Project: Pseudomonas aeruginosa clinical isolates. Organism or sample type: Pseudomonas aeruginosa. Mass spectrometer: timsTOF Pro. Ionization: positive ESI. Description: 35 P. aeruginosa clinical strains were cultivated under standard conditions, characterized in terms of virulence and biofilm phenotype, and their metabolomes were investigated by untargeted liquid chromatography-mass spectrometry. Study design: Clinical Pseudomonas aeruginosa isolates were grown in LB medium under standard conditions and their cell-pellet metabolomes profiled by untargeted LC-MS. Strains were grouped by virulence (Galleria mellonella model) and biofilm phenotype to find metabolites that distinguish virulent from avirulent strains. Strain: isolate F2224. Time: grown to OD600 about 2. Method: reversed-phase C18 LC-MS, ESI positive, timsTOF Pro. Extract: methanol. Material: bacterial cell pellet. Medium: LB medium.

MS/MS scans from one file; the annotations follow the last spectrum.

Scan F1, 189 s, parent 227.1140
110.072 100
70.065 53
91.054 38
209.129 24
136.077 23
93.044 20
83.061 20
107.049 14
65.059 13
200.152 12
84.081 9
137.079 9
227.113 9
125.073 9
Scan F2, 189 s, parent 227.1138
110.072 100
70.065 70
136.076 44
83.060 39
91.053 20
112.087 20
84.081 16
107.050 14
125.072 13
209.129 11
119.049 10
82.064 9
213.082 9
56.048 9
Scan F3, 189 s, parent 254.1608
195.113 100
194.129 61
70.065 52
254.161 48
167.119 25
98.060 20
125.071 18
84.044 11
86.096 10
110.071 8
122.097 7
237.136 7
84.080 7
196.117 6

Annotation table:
F1 (227.1140): Ion C9H15N4O3+, likely [M+H]+ of C9H14N4O3; structure open.
Peak assignments: 70.065 = C4H8N+ loss of C5H7N3O3 | 83.061 = C4H7N2+ loss of C5H8N2O3 | 84.081 = C5H10N+ loss of C4H5N3O3 | 91.054 = C7H7+ loss of C2H8N4O3 | 93.044 = C5H5N2+ loss of C4H10N2O3 | 107.049 = C7H7O+ loss of C2H8N4O2 | 110.072 = C5H8N3+ loss of C4H7NO3 | 136.077 = C8H10NO+ loss of CH5N3O2 | 227.113 = C9H15N4O3+ precursor
F2 (227.1138): Ion C9H15N4O3+, likely [M+H]+ of C9H14N4O3; structure open.
Peak assignments: 70.065 = C4H8N+ loss of C5H7N3O3 | 82.064 = C5H8N+ loss of C4H7N3O3 | 83.060 = C4H7N2+ loss of C5H8N2O3 | 84.081 = C5H10N+ loss of C4H5N3O3 | 107.050 = C7H7O+ loss of C2H8N4O2 | 110.072 = C5H8N3+ loss of C4H7NO3 | 112.087 = C5H10N3+ loss of C4H5NO3 | 125.072 = C6H9N2O+ loss of C3H6N2O2 | 136.076 = C8H10NO+ loss of CH5N3O2
F3 (254.1608): Ion formula C11H20N5O2+; adduct and structure open. Likely class: Carboxylic acids and derivatives.
Peak assignments: 70.065 = C4H8N+ loss of C7H12N4O2 | 84.044 = C4H6NO+ loss of C7H14N4O | 84.080 = C5H10N+ loss of C6H10N4O2 | 86.096 = C5H12N+ loss of C6H8N4O2 | 98.060 = C5H8NO+ loss of C6H12N4O | 110.071 = C5H8N3+ loss of C6H12N2O2 | 122.097 = C8H12N+ loss of C3H8N4O2 | 125.071 = C6H9N2O+ loss of C5H11N3O | 167.119 = C9H15N2O+ loss of C2H5N3O | 194.129 = C10H16N3O+ loss of CH4N2O | 195.113 = C10H15N2O2+ loss of CH5N3 | 254.161 = C11H20N5O2+ precursor
